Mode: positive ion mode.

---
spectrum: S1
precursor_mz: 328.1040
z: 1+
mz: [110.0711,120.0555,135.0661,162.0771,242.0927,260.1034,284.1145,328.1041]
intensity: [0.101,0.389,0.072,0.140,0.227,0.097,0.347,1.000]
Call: Likely formula C15H13N5O4 ([M+H]+, ion C15H14N5O4+). Retention 1.8 min.
Assigned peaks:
- m/z 110.0711 C5H8N3+
- m/z 120.0555 C6H6N3+
- m/z 135.0661 C6H7N4+
- m/z 162.0771 C7H8N5+
- m/z 242.0927 C13H12N3O2+ loss of C2H2N2O2
- m/z 260.1034 C13H14N3O3+ loss of C2N2O
- m/z 284.1145 C14H14N5O2+ loss of CO2
- m/z 328.1041 precursor

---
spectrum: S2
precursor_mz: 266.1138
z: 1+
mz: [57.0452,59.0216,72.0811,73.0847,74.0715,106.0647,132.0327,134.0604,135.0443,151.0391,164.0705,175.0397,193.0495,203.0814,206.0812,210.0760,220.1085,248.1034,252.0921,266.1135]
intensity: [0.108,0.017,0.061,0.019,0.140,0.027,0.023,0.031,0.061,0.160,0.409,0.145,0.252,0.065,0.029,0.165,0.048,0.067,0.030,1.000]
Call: Likely formula C12H15N3O4 ([M+H]+, ion C12H16N3O4+). Likely class: Carboxylic acids and derivatives. Retention 2.0 min.
Assigned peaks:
- m/z 57.0452 C2H5N2+
- m/z 72.0811 C4H10N+
- m/z 106.0647 C7H8N+
- m/z 134.0604 C8H8NO+
- m/z 135.0443 C8H7O2+
- m/z 151.0391 C8H7O3+
- m/z 164.0705 C9H10NO2+
- m/z 175.0397 C10H7O3+ loss of C2H9N3O
- m/z 193.0495 C10H9O4+ loss of C2H7N3
- m/z 203.0814 C11H11N2O2+ loss of CH5NO2
- m/z 206.0812 C11H12NO3+ loss of CH4N2O
- m/z 210.0760 C10H12NO4+ loss of C2H4N2
- m/z 220.1085 C11H14N3O2+ loss of CH2O2
- m/z 248.1034 C12H14N3O3+ loss of H2O
- m/z 266.1135 precursor

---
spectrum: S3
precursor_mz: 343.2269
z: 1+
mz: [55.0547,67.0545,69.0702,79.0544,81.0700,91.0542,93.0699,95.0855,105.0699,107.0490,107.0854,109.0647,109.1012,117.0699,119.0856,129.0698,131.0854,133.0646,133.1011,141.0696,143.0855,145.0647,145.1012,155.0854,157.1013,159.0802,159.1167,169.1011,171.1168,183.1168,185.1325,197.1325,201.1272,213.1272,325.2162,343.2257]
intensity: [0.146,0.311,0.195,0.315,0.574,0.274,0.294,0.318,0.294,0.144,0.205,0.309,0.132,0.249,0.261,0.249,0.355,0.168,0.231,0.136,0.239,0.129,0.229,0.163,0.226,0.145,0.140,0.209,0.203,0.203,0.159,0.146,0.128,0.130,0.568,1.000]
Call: Ion formula C22H31O3+; adduct and structure open. Retention 5.2 min.
Assigned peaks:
- m/z 55.0547 C4H7+
- m/z 67.0545 C5H7+
- m/z 69.0702 C5H9+
- m/z 79.0544 C6H7+
- m/z 81.0700 C6H9+
- m/z 91.0542 C7H7+
- m/z 93.0699 C7H9+
- m/z 95.0855 C7H11+
- m/z 105.0699 C8H9+
- m/z 107.0490 C7H7O+
- m/z 107.0854 C8H11+
- m/z 109.0647 C7H9O+
- m/z 109.1012 C8H13+
- m/z 117.0699 C9H9+
- m/z 119.0856 C9H11+
- m/z 129.0698 C10H9+
- m/z 131.0854 C10H11+
- m/z 133.0646 C9H9O+
- m/z 133.1011 C10H13+
- m/z 141.0696 C11H9+
- m/z 143.0855 C11H11+
- m/z 145.0647 C10H9O+
- m/z 145.1012 C11H13+
- m/z 155.0854 C12H11+
- m/z 157.1013 C12H13+
- m/z 159.0802 C11H11O+
- m/z 159.1167 C12H15+
- m/z 169.1011 C13H13+
- m/z 171.1168 C13H15+
- m/z 183.1168 C14H15+
- m/z 185.1325 C14H17+
- m/z 197.1325 C15H17+
- m/z 201.1272 C14H17O+
- m/z 213.1272 C15H17O+
- m/z 325.2162 C22H29O2+ loss of H2O
- m/z 343.2257 precursor

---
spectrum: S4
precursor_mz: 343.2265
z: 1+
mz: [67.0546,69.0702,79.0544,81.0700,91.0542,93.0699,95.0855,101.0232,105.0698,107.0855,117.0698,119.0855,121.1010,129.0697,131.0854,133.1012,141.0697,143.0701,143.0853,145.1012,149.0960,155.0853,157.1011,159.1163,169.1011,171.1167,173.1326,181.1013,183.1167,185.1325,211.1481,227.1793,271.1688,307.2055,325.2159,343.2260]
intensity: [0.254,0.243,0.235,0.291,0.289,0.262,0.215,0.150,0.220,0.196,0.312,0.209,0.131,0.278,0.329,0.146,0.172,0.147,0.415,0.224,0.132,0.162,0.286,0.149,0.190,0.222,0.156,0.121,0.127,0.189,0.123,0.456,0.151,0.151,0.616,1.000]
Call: Ion formula C22H31O3+; adduct and structure open. Retention 5.6 min.
Assigned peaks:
- m/z 67.0546 C5H7+
- m/z 69.0702 C5H9+
- m/z 79.0544 C6H7+
- m/z 81.0700 C6H9+
- m/z 91.0542 C7H7+
- m/z 93.0699 C7H9+
- m/z 95.0855 C7H11+
- m/z 101.0232 C4H5O3+
- m/z 105.0698 C8H9+
- m/z 107.0855 C8H11+
- m/z 117.0698 C9H9+
- m/z 119.0855 C9H11+
- m/z 129.0697 C10H9+
- m/z 131.0854 C10H11+
- m/z 133.1012 C10H13+
- m/z 141.0697 C11H9+
- m/z 143.0701 C7H11O3+
- m/z 143.0853 C11H11+
- m/z 145.1012 C11H13+
- m/z 149.0960 C10H13O+
- m/z 155.0853 C12H11+
- m/z 157.1011 C12H13+
- m/z 159.1163 C12H15+
- m/z 169.1011 C13H13+
- m/z 171.1167 C13H15+
- m/z 173.1326 C13H17+
- m/z 181.1013 C14H13+
- m/z 183.1167 C14H15+
- m/z 185.1325 C14H17+
- m/z 211.1481 C16H19+
- m/z 227.1793 C17H23+
- m/z 271.1688 C18H23O2+ loss of C4H8O
- m/z 307.2055 C22H27O+ loss of 2 H2O
- m/z 325.2159 C22H29O2+ loss of H2O
- m/z 343.2260 precursor

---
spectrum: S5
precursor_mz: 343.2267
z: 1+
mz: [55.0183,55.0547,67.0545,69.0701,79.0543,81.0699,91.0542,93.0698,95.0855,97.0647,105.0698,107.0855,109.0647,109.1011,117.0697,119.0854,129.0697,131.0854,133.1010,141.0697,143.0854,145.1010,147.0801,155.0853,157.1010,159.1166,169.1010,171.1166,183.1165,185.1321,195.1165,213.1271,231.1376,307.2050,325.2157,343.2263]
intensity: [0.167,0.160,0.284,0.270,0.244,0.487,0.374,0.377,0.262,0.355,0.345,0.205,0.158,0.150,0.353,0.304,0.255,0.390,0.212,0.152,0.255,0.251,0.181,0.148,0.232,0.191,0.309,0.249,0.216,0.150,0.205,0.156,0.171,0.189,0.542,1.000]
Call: Ion formula C22H31O3+; adduct and structure open. Retention 6.0 min.
Assigned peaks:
- m/z 55.0183 C3H3O+
- m/z 55.0547 C4H7+
- m/z 67.0545 C5H7+
- m/z 69.0701 C5H9+
- m/z 79.0543 C6H7+
- m/z 81.0699 C6H9+
- m/z 91.0542 C7H7+
- m/z 93.0698 C7H9+
- m/z 95.0855 C7H11+
- m/z 97.0647 C6H9O+
- m/z 105.0698 C8H9+
- m/z 107.0855 C8H11+
- m/z 109.0647 C7H9O+
- m/z 109.1011 C8H13+
- m/z 117.0697 C9H9+
- m/z 119.0854 C9H11+
- m/z 129.0697 C10H9+
- m/z 131.0854 C10H11+
- m/z 133.1010 C10H13+
- m/z 141.0697 C11H9+
- m/z 143.0854 C11H11+
- m/z 145.1010 C11H13+
- m/z 147.0801 C10H11O+
- m/z 155.0853 C12H11+
- m/z 157.1010 C12H13+
- m/z 159.1166 C12H15+
- m/z 169.1010 C13H13+
- m/z 171.1166 C13H15+
- m/z 183.1165 C14H15+
- m/z 185.1321 C14H17+
- m/z 195.1165 C15H15+
- m/z 213.1271 C15H17O+
- m/z 231.1376 C15H19O2+
- m/z 307.2050 C22H27O+ loss of 2 H2O
- m/z 325.2157 C22H29O2+ loss of H2O
- m/z 343.2263 precursor

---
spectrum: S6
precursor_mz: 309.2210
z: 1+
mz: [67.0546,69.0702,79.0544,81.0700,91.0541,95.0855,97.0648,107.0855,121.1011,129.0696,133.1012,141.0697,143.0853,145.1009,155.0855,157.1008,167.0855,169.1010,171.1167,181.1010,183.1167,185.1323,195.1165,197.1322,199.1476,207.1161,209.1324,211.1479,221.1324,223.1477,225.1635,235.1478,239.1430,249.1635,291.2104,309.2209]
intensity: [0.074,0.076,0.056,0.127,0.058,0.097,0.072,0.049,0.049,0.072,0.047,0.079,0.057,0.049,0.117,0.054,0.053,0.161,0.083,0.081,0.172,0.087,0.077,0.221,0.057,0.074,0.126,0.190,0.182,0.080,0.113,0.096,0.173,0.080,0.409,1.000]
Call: Ion formula C22H29O+; adduct and structure open. Retention 6.2 min.
Assigned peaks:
- m/z 67.0546 C5H7+
- m/z 69.0702 C5H9+
- m/z 79.0544 C6H7+
- m/z 81.0700 C6H9+
- m/z 91.0541 C7H7+
- m/z 95.0855 C7H11+
- m/z 97.0648 C6H9O+
- m/z 107.0855 C8H11+
- m/z 129.0696 C10H9+
- m/z 133.1012 C10H13+
- m/z 141.0697 C11H9+
- m/z 143.0853 C11H11+
- m/z 145.1009 C11H13+
- m/z 155.0855 C12H11+
- m/z 157.1008 C12H13+
- m/z 167.0855 C13H11+
- m/z 169.1010 C13H13+
- m/z 171.1167 C13H15+
- m/z 181.1010 C14H13+
- m/z 183.1167 C14H15+
- m/z 185.1323 C14H17+
- m/z 195.1165 C15H15+
- m/z 197.1322 C15H17+
- m/z 199.1476 C15H19+
- m/z 207.1161 C16H15+
- m/z 209.1324 C16H17+
- m/z 211.1479 C16H19+ loss of C6H10O
- m/z 221.1324 C17H17+ loss of C5H12O
- m/z 223.1477 C17H19+ loss of C5H10O
- m/z 225.1635 C17H21+ loss of C5H8O
- m/z 235.1478 C18H19+ loss of C4H10O
- m/z 239.1430 C17H19O+ loss of C5H10
- m/z 249.1635 C19H21+ loss of C3H8O
- m/z 291.2104 C22H27+ loss of H2O
- m/z 309.2209 precursor

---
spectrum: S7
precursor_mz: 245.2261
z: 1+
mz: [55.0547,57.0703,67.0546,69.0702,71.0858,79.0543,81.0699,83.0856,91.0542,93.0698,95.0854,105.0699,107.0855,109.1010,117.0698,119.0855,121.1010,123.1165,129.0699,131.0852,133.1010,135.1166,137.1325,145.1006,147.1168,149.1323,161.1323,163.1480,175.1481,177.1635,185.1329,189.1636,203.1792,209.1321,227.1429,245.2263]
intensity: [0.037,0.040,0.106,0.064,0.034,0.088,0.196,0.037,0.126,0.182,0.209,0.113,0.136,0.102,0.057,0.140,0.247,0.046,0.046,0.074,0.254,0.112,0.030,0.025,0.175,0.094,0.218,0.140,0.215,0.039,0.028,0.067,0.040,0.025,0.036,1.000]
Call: Ion formula C18H29+; adduct and structure open. Retention 6.4 min.
Assigned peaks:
- m/z 55.0547 C4H7+
- m/z 57.0703 C4H9+
- m/z 67.0546 C5H7+
- m/z 69.0702 C5H9+
- m/z 71.0858 C5H11+
- m/z 79.0543 C6H7+
- m/z 81.0699 C6H9+
- m/z 83.0856 C6H11+
- m/z 91.0542 C7H7+
- m/z 93.0698 C7H9+
- m/z 95.0854 C7H11+
- m/z 105.0699 C8H9+
- m/z 107.0855 C8H11+
- m/z 109.1010 C8H13+
- m/z 117.0698 C9H9+
- m/z 119.0855 C9H11+
- m/z 123.1165 C9H15+
- m/z 131.0852 C10H11+
- m/z 133.1010 C10H13+
- m/z 135.1166 C10H15+
- m/z 137.1325 C10H17+
- m/z 145.1006 C11H13+
- m/z 147.1168 C11H15+ loss of C7H14
- m/z 149.1323 C11H17+ loss of C7H12
- m/z 161.1323 C12H17+ loss of C6H12
- m/z 163.1480 C12H19+ loss of C6H10
- m/z 175.1481 C13H19+ loss of C5H10
- m/z 177.1635 C13H21+ loss of C5H8
- m/z 189.1636 C14H21+ loss of C4H8
- m/z 203.1792 C15H23+ loss of C3H6
- m/z 245.2263 precursor

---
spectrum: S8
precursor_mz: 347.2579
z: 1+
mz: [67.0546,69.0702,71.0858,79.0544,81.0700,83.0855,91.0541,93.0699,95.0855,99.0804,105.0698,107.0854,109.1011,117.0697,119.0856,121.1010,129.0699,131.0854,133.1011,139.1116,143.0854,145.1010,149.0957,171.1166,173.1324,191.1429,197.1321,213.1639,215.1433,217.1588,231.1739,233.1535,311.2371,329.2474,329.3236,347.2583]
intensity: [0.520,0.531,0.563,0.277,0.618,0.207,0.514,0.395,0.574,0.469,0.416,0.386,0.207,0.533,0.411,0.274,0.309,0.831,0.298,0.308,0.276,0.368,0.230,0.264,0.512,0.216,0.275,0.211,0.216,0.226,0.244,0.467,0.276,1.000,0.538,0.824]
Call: Ion formula C22H35O3+; adduct and structure open. Retention 6.4 min.
Chance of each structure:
- CCCCCC(=O)CCC1C(O)CC(O)C1CC=CCCCCCC(=O)O as [M+H-2H2O]+ 0.07
- CCCCCC(O)C=CC1CC2CC(CO2)C1CC=CCCCC(=O)O as [M+H-H2O]+ 0.04
- none of these 0.89
Assigned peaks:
- m/z 67.0546 C5H7+
- m/z 69.0702 C5H9+
- m/z 71.0858 C5H11+
- m/z 79.0544 C6H7+
- m/z 81.0700 C6H9+
- m/z 83.0855 C6H11+
- m/z 91.0541 C7H7+
- m/z 93.0699 C7H9+
- m/z 95.0855 C7H11+
- m/z 99.0804 C6H11O+
- m/z 105.0698 C8H9+
- m/z 107.0854 C8H11+
- m/z 109.1011 C8H13+
- m/z 117.0697 C9H9+
- m/z 119.0856 C9H11+
- m/z 129.0699 C10H9+
- m/z 131.0854 C10H11+
- m/z 133.1011 C10H13+
- m/z 139.1116 C9H15O+
- m/z 143.0854 C11H11+
- m/z 145.1010 C11H13+
- m/z 149.0957 C10H13O+
- m/z 171.1166 C13H15+
- m/z 173.1324 C13H17+
- m/z 191.1429 C13H19O+
- m/z 213.1639 C16H21+
- m/z 215.1433 C15H19O+
- m/z 217.1588 C15H21O+
- m/z 231.1739 C16H23O+
- m/z 233.1535 C15H21O2+
- m/z 311.2371 C22H31O+ loss of 2 H2O
- m/z 329.2474 C22H33O2+ loss of H2O
- m/z 347.2583 precursor

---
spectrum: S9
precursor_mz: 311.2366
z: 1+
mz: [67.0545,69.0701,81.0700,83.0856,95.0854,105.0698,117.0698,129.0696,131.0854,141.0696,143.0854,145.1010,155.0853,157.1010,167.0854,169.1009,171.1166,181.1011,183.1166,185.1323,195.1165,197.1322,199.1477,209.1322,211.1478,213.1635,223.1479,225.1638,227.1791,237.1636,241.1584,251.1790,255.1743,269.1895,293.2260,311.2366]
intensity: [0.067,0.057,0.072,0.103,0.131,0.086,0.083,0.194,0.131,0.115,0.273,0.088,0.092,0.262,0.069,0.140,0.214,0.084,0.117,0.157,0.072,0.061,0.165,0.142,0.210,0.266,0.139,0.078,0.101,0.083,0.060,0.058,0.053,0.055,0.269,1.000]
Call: Ion formula C22H31O+; adduct and structure open. Retention 6.7 min.
Assigned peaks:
- m/z 67.0545 C5H7+
- m/z 69.0701 C5H9+
- m/z 81.0700 C6H9+
- m/z 83.0856 C6H11+
- m/z 95.0854 C7H11+
- m/z 105.0698 C8H9+
- m/z 117.0698 C9H9+
- m/z 129.0696 C10H9+
- m/z 131.0854 C10H11+
- m/z 141.0696 C11H9+
- m/z 143.0854 C11H11+
- m/z 145.1010 C11H13+
- m/z 155.0853 C12H11+
- m/z 157.1010 C12H13+
- m/z 167.0854 C13H11+
- m/z 169.1009 C13H13+
- m/z 171.1166 C13H15+
- m/z 181.1011 C14H13+
- m/z 183.1166 C14H15+
- m/z 185.1323 C14H17+
- m/z 195.1165 C15H15+
- m/z 197.1322 C15H17+
- m/z 199.1477 C15H19+
- m/z 209.1322 C16H17+
- m/z 211.1478 C16H19+
- m/z 213.1635 C16H21+ loss of C6H10O
- m/z 223.1479 C17H19+ loss of C5H12O
- m/z 225.1638 C17H21+ loss of C5H10O
- m/z 227.1791 C17H23+ loss of C5H8O
- m/z 237.1636 C18H21+ loss of C4H10O
- m/z 241.1584 C17H21O+ loss of C5H10
- m/z 251.1790 C19H23+ loss of C3H8O
- m/z 255.1743 C18H23O+ loss of C4H8
- m/z 269.1895 C19H25O+ loss of C3H6
- m/z 293.2260 C22H29+ loss of H2O
- m/z 311.2366 precursor

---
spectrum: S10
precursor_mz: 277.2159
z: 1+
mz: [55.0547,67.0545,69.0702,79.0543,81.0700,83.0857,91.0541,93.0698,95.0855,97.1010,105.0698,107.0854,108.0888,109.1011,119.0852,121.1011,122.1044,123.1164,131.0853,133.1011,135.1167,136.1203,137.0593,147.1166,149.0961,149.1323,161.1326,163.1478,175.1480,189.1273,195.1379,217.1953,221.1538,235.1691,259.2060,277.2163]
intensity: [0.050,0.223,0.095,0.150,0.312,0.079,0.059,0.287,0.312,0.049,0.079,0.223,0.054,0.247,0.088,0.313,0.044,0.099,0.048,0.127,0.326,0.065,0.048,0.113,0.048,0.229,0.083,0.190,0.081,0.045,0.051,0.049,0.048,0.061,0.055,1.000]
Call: Ion formula C18H29O2+; adduct and structure open. Likely class: Fatty Acyls. Retention 7.2 min.
Assigned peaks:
- m/z 55.0547 C4H7+
- m/z 67.0545 C5H7+
- m/z 69.0702 C5H9+
- m/z 79.0543 C6H7+
- m/z 81.0700 C6H9+
- m/z 83.0857 C6H11+
- m/z 91.0541 C7H7+
- m/z 93.0698 C7H9+
- m/z 95.0855 C7H11+
- m/z 97.1010 C7H13+
- m/z 105.0698 C8H9+
- m/z 107.0854 C8H11+
- m/z 109.1011 C8H13+
- m/z 119.0852 C9H11+
- m/z 123.1164 C9H15+
- m/z 131.0853 C10H11+
- m/z 133.1011 C10H13+
- m/z 135.1167 C10H15+
- m/z 137.0593 C8H9O2+
- m/z 147.1166 C11H15+
- m/z 149.0961 C10H13O+
- m/z 149.1323 C11H17+
- m/z 161.1326 C12H17+
- m/z 163.1478 C12H19+
- m/z 175.1480 C13H19+
- m/z 189.1273 C13H17O+ loss of C5H12O
- m/z 195.1379 C12H19O2+ loss of C6H10
- m/z 217.1953 C16H25+ loss of C2H4O2
- m/z 221.1538 C14H21O2+ loss of C4H8
- m/z 235.1691 C15H23O2+ loss of C3H6
- m/z 259.2060 C18H27O+ loss of H2O
- m/z 277.2163 precursor

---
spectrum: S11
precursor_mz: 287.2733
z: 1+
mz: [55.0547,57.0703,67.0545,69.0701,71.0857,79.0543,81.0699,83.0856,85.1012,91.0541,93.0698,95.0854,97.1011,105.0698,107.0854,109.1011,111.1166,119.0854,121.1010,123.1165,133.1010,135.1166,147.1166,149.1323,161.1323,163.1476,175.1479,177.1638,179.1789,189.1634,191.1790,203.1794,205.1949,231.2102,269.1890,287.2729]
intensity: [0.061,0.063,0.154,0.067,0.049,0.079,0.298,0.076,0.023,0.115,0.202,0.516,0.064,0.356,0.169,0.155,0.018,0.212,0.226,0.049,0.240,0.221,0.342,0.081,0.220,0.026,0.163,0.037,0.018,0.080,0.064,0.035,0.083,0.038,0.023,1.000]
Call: Ion formula C21H35+; adduct and structure open. Retention 7.3 min.
Assigned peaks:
- m/z 55.0547 C4H7+
- m/z 57.0703 C4H9+
- m/z 67.0545 C5H7+
- m/z 69.0701 C5H9+
- m/z 71.0857 C5H11+
- m/z 79.0543 C6H7+
- m/z 81.0699 C6H9+
- m/z 83.0856 C6H11+
- m/z 85.1012 C6H13+
- m/z 91.0541 C7H7+
- m/z 93.0698 C7H9+
- m/z 95.0854 C7H11+
- m/z 97.1011 C7H13+
- m/z 105.0698 C8H9+
- m/z 107.0854 C8H11+
- m/z 109.1011 C8H13+
- m/z 119.0854 C9H11+
- m/z 123.1165 C9H15+
- m/z 133.1010 C10H13+
- m/z 135.1166 C10H15+
- m/z 147.1166 C11H15+
- m/z 149.1323 C11H17+
- m/z 161.1323 C12H17+
- m/z 163.1476 C12H19+
- m/z 175.1479 C13H19+
- m/z 177.1638 C13H21+
- m/z 189.1634 C14H21+ loss of C7H14
- m/z 191.1790 C14H23+ loss of C7H12
- m/z 203.1794 C15H23+ loss of C6H12
- m/z 205.1949 C15H25+ loss of C6H10
- m/z 231.2102 C17H27+ loss of C4H8
- m/z 287.2729 precursor

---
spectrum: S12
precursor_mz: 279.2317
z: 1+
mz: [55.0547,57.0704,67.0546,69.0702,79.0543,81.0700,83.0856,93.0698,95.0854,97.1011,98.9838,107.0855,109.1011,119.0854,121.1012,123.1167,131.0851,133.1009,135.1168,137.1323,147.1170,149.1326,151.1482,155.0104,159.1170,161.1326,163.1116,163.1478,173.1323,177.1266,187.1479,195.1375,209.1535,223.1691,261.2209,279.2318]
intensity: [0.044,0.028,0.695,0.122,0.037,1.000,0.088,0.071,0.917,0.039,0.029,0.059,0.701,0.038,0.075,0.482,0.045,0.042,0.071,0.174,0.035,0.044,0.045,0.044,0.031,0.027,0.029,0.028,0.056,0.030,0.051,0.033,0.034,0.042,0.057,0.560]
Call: Ion formula C18H31O2+; adduct and structure open. Likely class: Fatty Acyls. Retention 7.5 min.
Assigned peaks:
- m/z 55.0547 C4H7+
- m/z 67.0546 C5H7+
- m/z 69.0702 C5H9+
- m/z 81.0700 C6H9+
- m/z 83.0856 C6H11+
- m/z 93.0698 C7H9+
- m/z 95.0854 C7H11+
- m/z 107.0855 C8H11+
- m/z 109.1011 C8H13+
- m/z 123.1167 C9H15+
- m/z 131.0851 C10H11+
- m/z 133.1009 C10H13+
- m/z 135.1168 C10H15+
- m/z 137.1323 C10H17+
- m/z 149.1326 C11H17+
- m/z 151.1482 C11H19+
- m/z 223.1691 C14H23O2+ loss of C4H8
- m/z 261.2209 C18H29O+ loss of H2O
- m/z 279.2318 precursor

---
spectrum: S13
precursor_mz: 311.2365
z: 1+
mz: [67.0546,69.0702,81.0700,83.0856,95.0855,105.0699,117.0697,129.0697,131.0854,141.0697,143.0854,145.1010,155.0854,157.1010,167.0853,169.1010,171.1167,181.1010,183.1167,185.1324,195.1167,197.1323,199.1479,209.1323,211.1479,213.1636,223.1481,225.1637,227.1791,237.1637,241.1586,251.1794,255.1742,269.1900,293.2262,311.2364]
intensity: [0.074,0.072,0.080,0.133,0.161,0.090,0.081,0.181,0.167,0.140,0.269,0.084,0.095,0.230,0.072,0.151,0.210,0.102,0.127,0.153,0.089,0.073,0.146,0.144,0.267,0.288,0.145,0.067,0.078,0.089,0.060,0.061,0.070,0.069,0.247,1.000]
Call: Ion formula C22H31O+; adduct and structure open. Retention 7.5 min.
Assigned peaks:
- m/z 67.0546 C5H7+
- m/z 69.0702 C5H9+
- m/z 81.0700 C6H9+
- m/z 83.0856 C6H11+
- m/z 95.0855 C7H11+
- m/z 105.0699 C8H9+
- m/z 117.0697 C9H9+
- m/z 129.0697 C10H9+
- m/z 131.0854 C10H11+
- m/z 141.0697 C11H9+
- m/z 143.0854 C11H11+
- m/z 145.1010 C11H13+
- m/z 155.0854 C12H11+
- m/z 157.1010 C12H13+
- m/z 167.0853 C13H11+
- m/z 169.1010 C13H13+
- m/z 171.1167 C13H15+
- m/z 181.1010 C14H13+
- m/z 183.1167 C14H15+
- m/z 185.1324 C14H17+
- m/z 195.1167 C15H15+
- m/z 197.1323 C15H17+
- m/z 199.1479 C15H19+
- m/z 209.1323 C16H17+
- m/z 211.1479 C16H19+
- m/z 213.1636 C16H21+ loss of C6H10O
- m/z 223.1481 C17H19+ loss of C5H12O
- m/z 225.1637 C17H21+ loss of C5H10O
- m/z 227.1791 C17H23+ loss of C5H8O
- m/z 237.1637 C18H21+ loss of C4H10O
- m/z 241.1586 C17H21O+ loss of C5H10
- m/z 251.1794 C19H23+ loss of C3H8O
- m/z 255.1742 C18H23O+ loss of C4H8
- m/z 269.1900 C19H25O+ loss of C3H6
- m/z 293.2262 C22H29+ loss of H2O
- m/z 311.2364 precursor

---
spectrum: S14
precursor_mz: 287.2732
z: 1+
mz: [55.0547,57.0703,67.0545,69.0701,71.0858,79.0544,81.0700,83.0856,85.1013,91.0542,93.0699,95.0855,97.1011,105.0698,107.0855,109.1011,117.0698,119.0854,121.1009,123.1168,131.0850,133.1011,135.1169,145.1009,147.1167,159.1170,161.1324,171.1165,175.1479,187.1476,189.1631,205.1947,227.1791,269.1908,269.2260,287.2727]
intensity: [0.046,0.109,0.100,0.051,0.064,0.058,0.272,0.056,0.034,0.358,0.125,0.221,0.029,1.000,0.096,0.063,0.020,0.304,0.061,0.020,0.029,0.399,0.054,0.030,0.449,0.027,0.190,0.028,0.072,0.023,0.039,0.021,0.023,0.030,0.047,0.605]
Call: Ion formula C21H35+; adduct and structure open. Retention 7.8 min.
Assigned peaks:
- m/z 55.0547 C4H7+
- m/z 57.0703 C4H9+
- m/z 67.0545 C5H7+
- m/z 69.0701 C5H9+
- m/z 71.0858 C5H11+
- m/z 79.0544 C6H7+
- m/z 81.0700 C6H9+
- m/z 83.0856 C6H11+
- m/z 91.0542 C7H7+
- m/z 93.0699 C7H9+
- m/z 95.0855 C7H11+
- m/z 105.0698 C8H9+
- m/z 107.0855 C8H11+
- m/z 109.1011 C8H13+
- m/z 119.0854 C9H11+
- m/z 133.1011 C10H13+
- m/z 135.1169 C10H15+
- m/z 147.1167 C11H15+
- m/z 161.1324 C12H17+
- m/z 175.1479 C13H19+
- m/z 287.2727 precursor

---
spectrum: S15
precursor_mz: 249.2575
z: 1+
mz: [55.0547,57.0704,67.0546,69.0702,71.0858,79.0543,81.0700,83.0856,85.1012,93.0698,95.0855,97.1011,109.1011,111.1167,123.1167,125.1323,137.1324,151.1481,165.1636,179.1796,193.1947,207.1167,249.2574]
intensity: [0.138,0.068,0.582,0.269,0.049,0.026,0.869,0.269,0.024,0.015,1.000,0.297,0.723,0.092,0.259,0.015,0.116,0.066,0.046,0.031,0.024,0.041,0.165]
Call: Ion formula C18H33+; adduct and structure open. Retention 7.8 min.
Assigned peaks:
- m/z 55.0547 C4H7+
- m/z 57.0704 C4H9+
- m/z 67.0546 C5H7+
- m/z 69.0702 C5H9+
- m/z 71.0858 C5H11+
- m/z 81.0700 C6H9+
- m/z 83.0856 C6H11+
- m/z 95.0855 C7H11+
- m/z 97.1011 C7H13+
- m/z 109.1011 C8H13+
- m/z 111.1167 C8H15+
- m/z 123.1167 C9H15+
- m/z 137.1324 C10H17+
- m/z 151.1481 C11H19+ loss of C7H14
- m/z 165.1636 C12H21+ loss of C6H12
- m/z 249.2574 precursor

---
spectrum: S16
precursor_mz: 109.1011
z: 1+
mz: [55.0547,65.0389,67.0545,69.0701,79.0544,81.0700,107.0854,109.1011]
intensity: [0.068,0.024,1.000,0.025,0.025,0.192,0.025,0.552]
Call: Ion formula C8H13+; adduct and structure open. Retention 7.8 min.
Assigned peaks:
- m/z 55.0547 C4H7+ loss of C4H6
- m/z 67.0545 C5H7+ loss of C3H6
- m/z 81.0700 C6H9+ loss of C2H4
- m/z 109.1011 precursor

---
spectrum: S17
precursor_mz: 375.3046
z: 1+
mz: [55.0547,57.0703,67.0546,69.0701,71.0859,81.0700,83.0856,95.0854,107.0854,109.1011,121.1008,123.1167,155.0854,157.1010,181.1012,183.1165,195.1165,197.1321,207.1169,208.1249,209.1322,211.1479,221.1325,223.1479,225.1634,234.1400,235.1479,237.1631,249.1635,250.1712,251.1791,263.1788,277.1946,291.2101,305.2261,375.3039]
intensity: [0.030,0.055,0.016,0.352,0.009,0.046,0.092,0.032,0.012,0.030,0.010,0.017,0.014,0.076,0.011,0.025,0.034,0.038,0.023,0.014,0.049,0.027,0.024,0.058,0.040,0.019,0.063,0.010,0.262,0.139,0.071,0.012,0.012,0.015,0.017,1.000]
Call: Ion formula C28H39+; adduct and structure open. Retention 7.9 min.
Assigned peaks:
- m/z 55.0547 C4H7+
- m/z 57.0703 C4H9+
- m/z 67.0546 C5H7+
- m/z 69.0701 C5H9+
- m/z 81.0700 C6H9+
- m/z 83.0856 C6H11+
- m/z 95.0854 C7H11+
- m/z 109.1011 C8H13+
- m/z 123.1167 C9H15+
- m/z 157.1010 C12H13+
- m/z 183.1165 C14H15+
- m/z 195.1165 C15H15+
- m/z 197.1321 C15H17+
- m/z 207.1169 C16H15+
- m/z 209.1322 C16H17+
- m/z 211.1479 C16H19+
- m/z 221.1325 C17H17+
- m/z 223.1479 C17H19+
- m/z 225.1634 C17H21+
- m/z 235.1479 C18H19+
- m/z 249.1635 C19H21+
- m/z 250.1712 C19H22+•
- m/z 251.1791 C19H23+
- m/z 291.2101 C22H27+ loss of C6H12
- m/z 305.2261 C23H29+ loss of C5H10
- m/z 375.3039 precursor

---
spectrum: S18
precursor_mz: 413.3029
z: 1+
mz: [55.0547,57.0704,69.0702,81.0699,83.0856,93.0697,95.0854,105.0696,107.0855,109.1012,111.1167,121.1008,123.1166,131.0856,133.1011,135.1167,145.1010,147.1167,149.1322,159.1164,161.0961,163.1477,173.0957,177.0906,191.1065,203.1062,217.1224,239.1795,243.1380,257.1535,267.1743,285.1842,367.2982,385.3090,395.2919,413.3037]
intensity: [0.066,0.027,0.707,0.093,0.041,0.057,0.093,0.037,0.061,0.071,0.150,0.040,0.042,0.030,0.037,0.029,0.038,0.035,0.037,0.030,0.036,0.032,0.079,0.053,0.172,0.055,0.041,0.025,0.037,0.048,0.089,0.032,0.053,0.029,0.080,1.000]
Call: Ion formula C27H41O3+; adduct and structure open. Retention 8.0 min.
Assigned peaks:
- m/z 55.0547 C4H7+
- m/z 69.0702 C5H9+
- m/z 81.0699 C6H9+
- m/z 83.0856 C6H11+
- m/z 93.0697 C7H9+
- m/z 95.0854 C7H11+
- m/z 105.0696 C8H9+
- m/z 107.0855 C8H11+
- m/z 109.1012 C8H13+
- m/z 111.1167 C8H15+
- m/z 123.1166 C9H15+
- m/z 131.0856 C10H11+
- m/z 133.1011 C10H13+
- m/z 135.1167 C10H15+
- m/z 145.1010 C11H13+
- m/z 147.1167 C11H15+
- m/z 149.1322 C11H17+
- m/z 159.1164 C12H15+
- m/z 161.0961 C11H13O+
- m/z 163.1477 C12H19+
- m/z 173.0957 C12H13O+
- m/z 177.0906 C11H13O2+
- m/z 191.1065 C12H15O2+
- m/z 203.1062 C13H15O2+
- m/z 217.1224 C14H17O2+
- m/z 243.1380 C16H19O2+
- m/z 257.1535 C17H21O2+
- m/z 267.1743 C19H23O+
- m/z 285.1842 C19H25O2+
- m/z 367.2982 C26H39O+ loss of CH2O2
- m/z 385.3090 C26H41O2+ loss of CO
- m/z 413.3037 precursor

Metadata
Source given for the study: environmental samples
Mass spectrometer: Q Exactive
Method: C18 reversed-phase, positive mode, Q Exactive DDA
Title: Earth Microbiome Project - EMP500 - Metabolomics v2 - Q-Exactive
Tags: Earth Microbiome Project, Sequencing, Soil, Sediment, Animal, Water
